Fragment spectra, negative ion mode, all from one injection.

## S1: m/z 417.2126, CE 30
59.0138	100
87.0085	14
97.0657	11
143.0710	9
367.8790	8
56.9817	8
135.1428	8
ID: Ion formula C20H33O9-; adduct and structure open. Retention 10.0 min.
Peak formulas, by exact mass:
  143.0710: C7H11O3-
  97.0657: C6H9O-
  87.0085: C3H3O3-
  59.0138: C2H3O2-

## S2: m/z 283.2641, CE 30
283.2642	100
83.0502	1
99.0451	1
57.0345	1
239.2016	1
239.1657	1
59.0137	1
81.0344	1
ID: Ion formula C18H35O2-; adduct and structure open. Class: Fatty Acyls. May be an in-source fragment. Retention 10.0 min.
Peak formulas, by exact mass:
  283.2642: C18H35O2- precursor
  239.2016: C15H27O2- (loss of C3H8)
  99.0451: C5H7O2-
  83.0502: C5H7O-
  81.0344: C5H5O-
  59.0137: C2H3O2-
  57.0345: C3H5O-

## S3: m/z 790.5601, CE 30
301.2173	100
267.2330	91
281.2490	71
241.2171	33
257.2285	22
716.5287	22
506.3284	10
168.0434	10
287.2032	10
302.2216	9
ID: Ion formula C42H81NO10P-; adduct and structure open. Class: Glycerophospholipids. Retention 10.0 min.
Peak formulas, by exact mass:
  301.2173: C20H29O2-
  281.2490: C18H33O2-
  267.2330: C17H31O2-
  257.2285: C19H29-
  241.2171: C15H29O2-
  168.0434: C4H11NO4P-

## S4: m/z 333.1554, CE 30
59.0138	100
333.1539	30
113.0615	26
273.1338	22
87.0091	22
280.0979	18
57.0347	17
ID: Ion formula C15H25O8-; adduct and structure open. Retention 10.0 min.
Peak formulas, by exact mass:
  333.1539: C15H25O8- precursor
  273.1338: C13H21O6- (loss of C2H4O2)
  113.0615: C6H9O2-
  87.0091: C3H3O3-
  59.0138: C2H3O2-
  57.0347: C3H5O-

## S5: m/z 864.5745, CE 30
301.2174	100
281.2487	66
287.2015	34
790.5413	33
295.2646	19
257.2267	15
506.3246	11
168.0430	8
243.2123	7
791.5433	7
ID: Level 3: PC 18:1_20:5 | C46H80NO8P | [M+CH3COO]-. Retention 10.0 min.
Peak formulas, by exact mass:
  790.5413: C45H77NO8P- (loss of C3H6O2)
  506.3246: C25H49NO7P-
  301.2174: C20H29O2-
  295.2646: C19H35O2-
  287.2015: C19H27O2-
  281.2487: C18H33O2-
  257.2267: C19H29-
  243.2123: C18H27-
  168.0430: C4H11NO4P-

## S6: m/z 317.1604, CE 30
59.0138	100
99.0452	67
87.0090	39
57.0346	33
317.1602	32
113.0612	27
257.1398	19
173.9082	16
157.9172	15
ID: Ion formula C15H25O7-; adduct and structure open. Retention 10.0 min.
Peak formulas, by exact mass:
  317.1602: C15H25O7- precursor
  257.1398: C13H21O5- (loss of C2H4O2)
  113.0612: C6H9O2-
  99.0452: C5H7O2-
  87.0090: C3H3O3-
  59.0138: C2H3O2-
  57.0346: C3H5O-

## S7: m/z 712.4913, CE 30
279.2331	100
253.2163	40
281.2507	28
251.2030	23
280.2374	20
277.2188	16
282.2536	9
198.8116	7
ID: Ion C39H71NO8P-, likely [M-H]- of C39H72NO8P; structure open. Class: Glycerophospholipids. Retention 10.0 min.
Peak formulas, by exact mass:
  279.2331: C18H31O2-
  253.2163: C16H29O2-

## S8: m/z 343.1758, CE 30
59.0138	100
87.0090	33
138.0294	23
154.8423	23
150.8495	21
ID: Ion formula C17H27O7-; adduct and structure open. Retention 10.0 min.
Peak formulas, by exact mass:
  87.0090: C3H3O3-
  59.0138: C2H3O2-

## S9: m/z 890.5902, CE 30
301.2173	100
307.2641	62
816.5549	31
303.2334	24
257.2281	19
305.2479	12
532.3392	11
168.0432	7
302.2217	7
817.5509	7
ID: PC 20:2_20:5, C48H82NO8P, [M+CH3COO]-; phosphatidylcholine by its class-specific fragments. Retention 10.0 min.
Peak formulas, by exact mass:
  816.5549: C47H79NO8P- (loss of C3H6O2)
  307.2641: C20H35O2-
  305.2479: C20H33O2-
  303.2334: C20H31O2-
  301.2173: C20H29O2-
  257.2281: C19H29-
  168.0432: C4H11NO4P-

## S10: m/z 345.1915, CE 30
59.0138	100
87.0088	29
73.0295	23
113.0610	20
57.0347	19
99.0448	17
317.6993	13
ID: Ion formula C17H29O7-; adduct and structure open. Retention 10.0 min.
Peak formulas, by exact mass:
  113.0610: C6H9O2-
  99.0448: C5H7O2-
  87.0088: C3H3O3-
  73.0295: C3H5O2-
  59.0138: C2H3O2-
  57.0347: C3H5O-

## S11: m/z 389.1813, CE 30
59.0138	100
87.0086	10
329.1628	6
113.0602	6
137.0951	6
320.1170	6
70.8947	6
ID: Ion formula C18H29O9-; adduct and structure open. Retention 10.0 min.
Peak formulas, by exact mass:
  113.0602: C6H9O2-
  87.0086: C3H3O3-
  59.0138: C2H3O2-

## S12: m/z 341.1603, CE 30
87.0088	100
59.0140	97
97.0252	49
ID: Ion formula C17H25O7-; adduct and structure open. Retention 10.0 min.
Peak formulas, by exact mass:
  87.0088: C3H3O3-
  59.0140: C2H3O2-

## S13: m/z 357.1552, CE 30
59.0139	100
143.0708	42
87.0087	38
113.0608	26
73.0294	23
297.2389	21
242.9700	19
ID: Ion formula C17H25O8-; adduct and structure open. Retention 10.0 min.
Peak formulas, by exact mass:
  143.0708: C7H11O3-
  113.0608: C6H9O2-
  87.0087: C3H3O3-
  73.0294: C3H5O2-
  59.0139: C2H3O2-

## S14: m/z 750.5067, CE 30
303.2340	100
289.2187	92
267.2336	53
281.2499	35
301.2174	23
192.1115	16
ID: Ion C42H73NO8P-, likely [M-H]- of C42H74NO8P; structure open. Class: Glycerophospholipids. Retention 10.0 min.
Peak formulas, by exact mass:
  301.2174: C20H29O2-
  267.2336: C17H31O2-

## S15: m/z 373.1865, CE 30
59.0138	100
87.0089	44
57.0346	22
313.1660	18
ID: Ion formula C18H29O8-; adduct and structure open. Retention 10.0 min.
Peak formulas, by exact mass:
  313.1660: C16H25O6- (loss of C2H4O2)
  87.0089: C3H3O3-
  59.0138: C2H3O2-
  57.0346: C3H5O-

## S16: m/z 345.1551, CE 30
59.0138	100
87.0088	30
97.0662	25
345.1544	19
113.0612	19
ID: Ion formula C16H25O8-; adduct and structure open. Retention 10.0 min.
Peak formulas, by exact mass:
  345.1544: C16H25O8- precursor
  113.0612: C6H9O2-
  97.0662: C6H9O-
  87.0088: C3H3O3-
  59.0138: C2H3O2-

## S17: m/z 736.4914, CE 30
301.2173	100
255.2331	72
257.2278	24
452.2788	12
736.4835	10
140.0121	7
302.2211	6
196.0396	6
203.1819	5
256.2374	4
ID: Level 3: PE 16:0_20:5 | C41H72NO8P | [M-H]-. Chain lengths come from the fragments; sn-positions and double-bond positions are open. Retention 10.0 min.
Peak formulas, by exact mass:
  452.2788: C21H43NO7P-
  301.2173: C20H29O2-
  257.2278: C19H29-
  255.2331: C16H31O2-
  140.0121: C2H7NO4P-

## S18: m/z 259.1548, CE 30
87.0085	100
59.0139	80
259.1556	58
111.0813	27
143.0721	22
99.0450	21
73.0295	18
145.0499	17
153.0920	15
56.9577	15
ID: Ion formula C13H23O5-; adduct and structure open. Retention 10.0 min.
Peak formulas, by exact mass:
  259.1556: C13H23O5- precursor
  153.0920: C9H13O2-
  145.0499: C6H9O4-
  143.0721: C7H11O3-
  111.0813: C7H11O-
  99.0450: C5H7O2-
  87.0085: C3H3O3-
  73.0295: C3H5O2-
  59.0139: C2H3O2-

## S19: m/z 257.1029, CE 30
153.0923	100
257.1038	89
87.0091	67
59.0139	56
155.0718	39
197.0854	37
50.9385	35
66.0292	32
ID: Ion formula C12H17O6-; adduct and structure open. Retention 10.0 min.
Peak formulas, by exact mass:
  257.1038: C12H17O6- precursor
  155.0718: C8H11O3-
  153.0923: C9H13O2-
  87.0091: C3H3O3-
  59.0139: C2H3O2-

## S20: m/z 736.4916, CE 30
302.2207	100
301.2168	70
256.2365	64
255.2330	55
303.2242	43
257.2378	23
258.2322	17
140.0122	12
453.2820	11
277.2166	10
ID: Level 3: PE 16:0_20:5 | C41H72NO8P | [M-H]-. Retention 10.0 min.
Peak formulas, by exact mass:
  301.2168: C20H29O2-
  277.2166: C18H29O2-
  255.2330: C16H31O2-
  140.0122: C2H7NO4P-

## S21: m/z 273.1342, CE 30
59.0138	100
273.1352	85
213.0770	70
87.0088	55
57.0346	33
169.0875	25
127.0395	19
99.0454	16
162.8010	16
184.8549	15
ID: Ion formula C13H21O6-; adduct and structure open. Retention 10.0 min.
Peak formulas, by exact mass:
  273.1352: C13H21O6- precursor
  213.0770: C10H13O5- (loss of C3H8O)
  169.0875: C9H13O3-
  127.0395: C6H7O3-
  99.0454: C5H7O2-
  87.0088: C3H3O3-
  59.0138: C2H3O2-
  57.0346: C3H5O-

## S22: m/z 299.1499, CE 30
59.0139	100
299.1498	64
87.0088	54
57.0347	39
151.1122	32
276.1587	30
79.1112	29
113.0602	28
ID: Ion formula C15H23O6-; adduct and structure open. Retention 10.0 min.
Peak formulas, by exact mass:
  299.1498: C15H23O6- precursor
  151.1122: C10H15O-
  113.0602: C6H9O2-
  87.0088: C3H3O3-
  59.0139: C2H3O2-
  57.0347: C3H5O-

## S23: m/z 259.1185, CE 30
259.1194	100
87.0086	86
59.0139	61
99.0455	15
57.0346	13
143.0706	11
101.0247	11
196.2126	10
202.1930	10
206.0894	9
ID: Ion formula C12H19O6-; adduct and structure open. Retention 10.0 min.
Peak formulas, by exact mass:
  259.1194: C12H19O6- precursor
  143.0706: C7H11O3-
  101.0247: C4H5O3-
  99.0455: C5H7O2-
  87.0086: C3H3O3-
  59.0139: C2H3O2-
  57.0346: C3H5O-

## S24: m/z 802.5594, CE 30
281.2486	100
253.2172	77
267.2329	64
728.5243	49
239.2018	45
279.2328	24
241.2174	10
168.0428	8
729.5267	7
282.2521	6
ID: [M+CH3COO]- of PC 33:2, C41H78NO8P (rule-based lipid annotation). Retention 10.0 min.
Peak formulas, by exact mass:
  728.5243: C40H75NO8P- (loss of C3H6O2)
  281.2486: C18H33O2-
  279.2328: C18H31O2-
  267.2329: C17H31O2-
  253.2172: C16H29O2-
  241.2174: C15H29O2-
  239.2018: C15H27O2-
  168.0428: C4H11NO4P-

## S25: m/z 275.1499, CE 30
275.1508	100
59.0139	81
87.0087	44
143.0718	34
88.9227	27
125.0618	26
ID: Ion formula C13H23O6-; adduct and structure open. Retention 10.0 min.
Peak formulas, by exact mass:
  275.1508: C13H23O6- precursor
  143.0718: C7H11O3-
  125.0618: C7H9O2-
  87.0087: C3H3O3-
  59.0139: C2H3O2-

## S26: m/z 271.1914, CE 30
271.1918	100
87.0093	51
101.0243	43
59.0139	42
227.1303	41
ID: Ion formula C15H27O4-; adduct and structure open. Retention 10.0 min.
Peak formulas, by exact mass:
  271.1918: C15H27O4- precursor
  101.0243: C4H5O3-
  87.0093: C3H3O3-
  59.0139: C2H3O2-

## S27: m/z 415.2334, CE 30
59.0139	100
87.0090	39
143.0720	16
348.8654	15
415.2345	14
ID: Ion formula C21H35O8-; adduct and structure open. Retention 10.0 min.
Peak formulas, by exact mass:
  415.2345: C21H35O8- precursor
  143.0720: C7H11O3-
  87.0090: C3H3O3-
  59.0139: C2H3O2-

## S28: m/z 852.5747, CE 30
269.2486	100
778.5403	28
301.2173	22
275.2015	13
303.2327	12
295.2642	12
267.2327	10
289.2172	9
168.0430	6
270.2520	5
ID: [M+CH3COO]- of PC 37:5, C45H80NO8P (rule-based lipid annotation). Retention 10.0 min.
Peak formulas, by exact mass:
  778.5403: C44H77NO8P- (loss of C3H6O2)
  303.2327: C20H31O2-
  301.2173: C20H29O2-
  295.2642: C19H35O2-
  289.2172: C19H29O2-
  275.2015: C18H27O2-
  269.2486: C17H33O2-
  267.2327: C17H31O2-
  168.0430: C4H11NO4P-

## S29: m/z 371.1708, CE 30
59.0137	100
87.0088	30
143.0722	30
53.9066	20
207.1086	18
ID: Ion formula C18H27O8-; adduct and structure open. Retention 10.0 min.
Peak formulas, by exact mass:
  143.0722: C7H11O3-
  87.0088: C3H3O3-
  59.0137: C2H3O2-

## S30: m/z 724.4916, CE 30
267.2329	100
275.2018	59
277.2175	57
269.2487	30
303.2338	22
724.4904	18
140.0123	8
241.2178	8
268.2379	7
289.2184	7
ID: Fragments are those of a phosphatidylethanolamine. Mass fits PE 35:4, C40H72NO8P, as [M-H]-. Retention 10.0 min.
Peak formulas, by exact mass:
  724.4904: C40H71NO8P- precursor
  303.2338: C20H31O2-
  277.2175: C18H29O2-
  275.2018: C18H27O2-
  269.2487: C17H33O2-
  267.2329: C17H31O2-
  241.2178: C15H29O2-
  140.0123: C2H7NO4P-

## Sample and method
Mass spectrometer: Thermo Orbitrap ID-X Tribrid
Preparation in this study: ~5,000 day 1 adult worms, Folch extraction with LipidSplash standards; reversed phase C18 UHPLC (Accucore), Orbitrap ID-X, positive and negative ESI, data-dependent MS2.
Method: negative mode lipidomics, C18
Run type: pooled QC
Sample: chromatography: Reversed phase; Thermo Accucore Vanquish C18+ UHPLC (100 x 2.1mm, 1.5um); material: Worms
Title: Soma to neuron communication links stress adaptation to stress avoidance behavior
